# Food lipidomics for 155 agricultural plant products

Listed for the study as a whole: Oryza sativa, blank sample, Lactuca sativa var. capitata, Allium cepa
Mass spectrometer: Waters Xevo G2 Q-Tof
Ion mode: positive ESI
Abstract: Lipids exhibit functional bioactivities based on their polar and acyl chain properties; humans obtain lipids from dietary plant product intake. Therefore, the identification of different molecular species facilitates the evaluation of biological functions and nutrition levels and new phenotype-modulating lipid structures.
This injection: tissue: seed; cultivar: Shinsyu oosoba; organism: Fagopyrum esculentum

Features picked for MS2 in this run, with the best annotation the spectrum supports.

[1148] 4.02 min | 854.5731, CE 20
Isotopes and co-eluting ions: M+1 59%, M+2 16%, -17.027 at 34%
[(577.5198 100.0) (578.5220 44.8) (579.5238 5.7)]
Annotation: PI 34:1, C43H81O13P, [M+NH4]+; phosphatidylinositol by its class-specific fragments. Sum composition; the individual chains are not resolved.
Peak assignments: m/z 577.5198 C37H69O4+

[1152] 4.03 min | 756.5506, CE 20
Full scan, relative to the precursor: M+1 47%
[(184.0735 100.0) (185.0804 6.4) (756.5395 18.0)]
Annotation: Lipid PC 34:3 (C42H78NO8P, [M+H]+); chains and positions are not fixed.
Peak assignments: m/z 184.0735 C5H15NO4P+; m/z 185.0804 C9H13O4+

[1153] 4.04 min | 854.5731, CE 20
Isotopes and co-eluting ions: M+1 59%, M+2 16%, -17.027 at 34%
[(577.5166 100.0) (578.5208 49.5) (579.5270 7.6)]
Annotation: phosphatidylinositol; PI 34:1; C43H81O13P; [M+NH4]+. Only the total of carbons and double bonds is known.
Peak assignments: m/z 577.5166 C37H69O4+

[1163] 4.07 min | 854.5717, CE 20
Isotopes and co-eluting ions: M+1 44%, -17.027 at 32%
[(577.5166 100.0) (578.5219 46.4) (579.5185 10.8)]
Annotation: Lipid: PI 34:1 (C43H81O13P, [M+NH4]+). Only the total of carbons and double bonds is known.
Peak assignments: m/z 577.5166 C37H69O4+

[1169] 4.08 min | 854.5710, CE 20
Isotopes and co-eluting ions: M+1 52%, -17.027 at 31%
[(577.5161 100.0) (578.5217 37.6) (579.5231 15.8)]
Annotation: Level 3: PI 34:1 | C43H81O13P | [M+NH4]+. Only the total of carbons and double bonds is known.
Peak assignments: m/z 577.5161 C37H69O4+

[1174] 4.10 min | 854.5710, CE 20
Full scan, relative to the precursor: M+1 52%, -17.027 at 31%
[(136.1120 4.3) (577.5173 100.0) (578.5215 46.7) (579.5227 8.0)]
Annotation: Fragments are those of a phosphatidylinositol. Mass fits PI 34:1, C43H81O13P, as [M+NH4]+. Sum composition; the individual chains are not resolved.
Peak assignments: m/z 136.1120 C9H14N+; m/z 577.5173 C37H69O4+

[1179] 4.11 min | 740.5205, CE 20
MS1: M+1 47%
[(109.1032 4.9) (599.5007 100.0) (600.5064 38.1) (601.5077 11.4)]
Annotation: phosphatidylethanolamine; PE 36:4; C41H74NO8P; [M+H]+. Only the total of carbons and double bonds is known.
Peak assignments: m/z 599.5007 C39H67O4+

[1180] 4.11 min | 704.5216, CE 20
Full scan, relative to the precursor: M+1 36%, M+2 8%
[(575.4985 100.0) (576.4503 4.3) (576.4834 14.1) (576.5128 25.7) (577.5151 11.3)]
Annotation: Composition C38H75NO8P+; not identified further. Likely class: Glycerophospholipids.
Peak assignments: m/z 576.5128 C33H71NO4P+

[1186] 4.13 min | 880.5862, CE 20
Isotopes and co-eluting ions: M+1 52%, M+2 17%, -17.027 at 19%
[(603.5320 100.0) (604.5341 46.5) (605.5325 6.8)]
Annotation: Lipid: PI 36:2 (C45H83O13P, [M+NH4]+).
Peak assignments: m/z 603.5320 C39H71O4+

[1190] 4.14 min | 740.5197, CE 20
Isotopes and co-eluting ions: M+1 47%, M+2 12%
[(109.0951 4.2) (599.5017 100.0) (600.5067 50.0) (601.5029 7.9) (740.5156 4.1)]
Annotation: phosphatidylethanolamine; PE 36:4; C41H74NO8P; [M+H]+.
Peak assignments: m/z 599.5017 C39H67O4+; m/z 740.5156 precursor

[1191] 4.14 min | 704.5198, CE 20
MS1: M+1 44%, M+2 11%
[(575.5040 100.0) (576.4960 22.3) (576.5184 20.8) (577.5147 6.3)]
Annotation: C38H75NO8P+; most likely C38H71O8P as [M+NH4]+. No structure assigned. Likely class: Glycerophospholipids.
Candidates for C38H71O8P [M+NH4]+, with the chance of each: CCCCCC=CCC=CCCCCCCCC(=O)OC(COC(=O)CCCCCCCCCCCCCCC)COP(=O)(O)OC, p=0.30; CCCCCC=CCC=CCCCCCCCC(=O)OCC(COP(=O)(O)OC)OC(=O)CCCCCCCCCCCCCCC (in silico), p=0.05; CCCCCCC=CCC=CCCCCCCCC(=O)OC(COC(=O)CCCCCCCCCCCCCC)COP(=O)(O)OC, p=0.03; not listed, p=0.62
Peak assignments: m/z 575.5040 C37H67O4+

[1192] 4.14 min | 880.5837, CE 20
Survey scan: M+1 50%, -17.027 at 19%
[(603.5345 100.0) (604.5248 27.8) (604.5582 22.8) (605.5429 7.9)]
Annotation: Composition C45H87NO13P+; not identified further. Likely class: Glycerophospholipids.
Peak assignments: m/z 603.5345 C39H71O4+

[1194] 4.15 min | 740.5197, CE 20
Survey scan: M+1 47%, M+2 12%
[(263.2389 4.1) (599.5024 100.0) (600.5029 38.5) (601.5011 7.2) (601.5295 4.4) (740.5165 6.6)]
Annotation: PE 36:4, C41H74NO8P, [M+H]+; phosphatidylethanolamine by its class-specific fragments.
Peak assignments: m/z 599.5024 C39H67O4+; m/z 740.5165 precursor

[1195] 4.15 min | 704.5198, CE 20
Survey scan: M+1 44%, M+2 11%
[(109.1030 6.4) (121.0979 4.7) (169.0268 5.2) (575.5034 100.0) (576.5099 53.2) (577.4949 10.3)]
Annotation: Composition C38H75NO8P+; not identified further. Likely class: Glycerophospholipids.
Peak assignments: m/z 169.0268 C4H10O5P+; m/z 575.5034 C37H67O4+; m/z 576.5099 C33H71NO4P+; m/z 577.4949 C33H70O5P+

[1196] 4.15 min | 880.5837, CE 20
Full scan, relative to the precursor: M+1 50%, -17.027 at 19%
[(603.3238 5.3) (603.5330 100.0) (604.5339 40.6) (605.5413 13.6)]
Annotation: phosphatidylinositol; PI 36:2; C45H83O13P; [M+NH4]+. Sum composition; the individual chains are not resolved.
Peak assignments: m/z 603.5330 C39H71O4+

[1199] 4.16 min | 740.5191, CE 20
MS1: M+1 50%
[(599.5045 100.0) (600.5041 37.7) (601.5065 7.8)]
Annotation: PE 36:4, C41H74NO8P, [M+H]+; phosphatidylethanolamine by its class-specific fragments.
Peak assignments: m/z 599.5045 C39H67O4+

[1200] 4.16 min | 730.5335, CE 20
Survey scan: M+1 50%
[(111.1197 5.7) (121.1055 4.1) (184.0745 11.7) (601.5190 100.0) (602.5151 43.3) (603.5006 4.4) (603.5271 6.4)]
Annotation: Composition C40H77NO8P+; not identified further.
Candidates for C40H73O8P [M+NH4]+, with the chance of each: CCCCCC=CCC=CCCCCCCCC(=O)OC(COC(=O)CCCCCCCC=CCCCCCCCC)COP(=O)(O)OC, p=0.30; not listed, p=0.70
Peak assignments: m/z 601.5190 C39H69O4+; m/z 602.5151 C38H68NO4+; m/z 603.5006 C38H67O5+

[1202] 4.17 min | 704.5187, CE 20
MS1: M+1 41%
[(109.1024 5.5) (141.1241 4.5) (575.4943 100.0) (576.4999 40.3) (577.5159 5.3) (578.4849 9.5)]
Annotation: Composition C38H75NO8P+; not identified further. Likely class: Glycerophospholipids.
Peak assignments: m/z 577.5159 C37H69O4+

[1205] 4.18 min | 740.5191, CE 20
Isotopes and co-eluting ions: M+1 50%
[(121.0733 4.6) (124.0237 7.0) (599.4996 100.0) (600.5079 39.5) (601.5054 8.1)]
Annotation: PE 36:4, C41H74NO8P, [M+H]+; phosphatidylethanolamine by its class-specific fragments.
Peak assignments: m/z 124.0237 C2H6NO5+; m/z 599.4996 C39H67O4+; m/z 600.5079 C35H71NO4P+

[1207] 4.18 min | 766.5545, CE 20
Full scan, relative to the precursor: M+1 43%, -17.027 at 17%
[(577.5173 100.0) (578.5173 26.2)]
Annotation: Composition C40H81NO10P+; not identified further. Likely class: Glycerophospholipids.
Peak assignments: m/z 577.5173 C37H69O4+; m/z 578.5173 C36H68NO4+

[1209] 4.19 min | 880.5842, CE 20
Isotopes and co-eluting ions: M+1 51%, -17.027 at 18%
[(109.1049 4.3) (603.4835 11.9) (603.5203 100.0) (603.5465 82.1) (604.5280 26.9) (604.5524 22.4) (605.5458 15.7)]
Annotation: Composition C45H87NO13P+; not identified further. Likely class: Glycerophospholipids. This ion alone may not settle the call.
Peak assignments: m/z 603.4835 C34H67O8+; m/z 603.5203 C35H71O7+; m/z 604.5280 C38H70NO4+

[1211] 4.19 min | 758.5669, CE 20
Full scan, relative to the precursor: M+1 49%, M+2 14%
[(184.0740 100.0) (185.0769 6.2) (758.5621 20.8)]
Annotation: C42H81NO8P+; most likely C42H80NO8P as [M+H]+. No structure assigned. Likely class: Glycerophospholipids.
Peak assignments: m/z 184.0740 C5H15NO4P+; m/z 758.5621 precursor
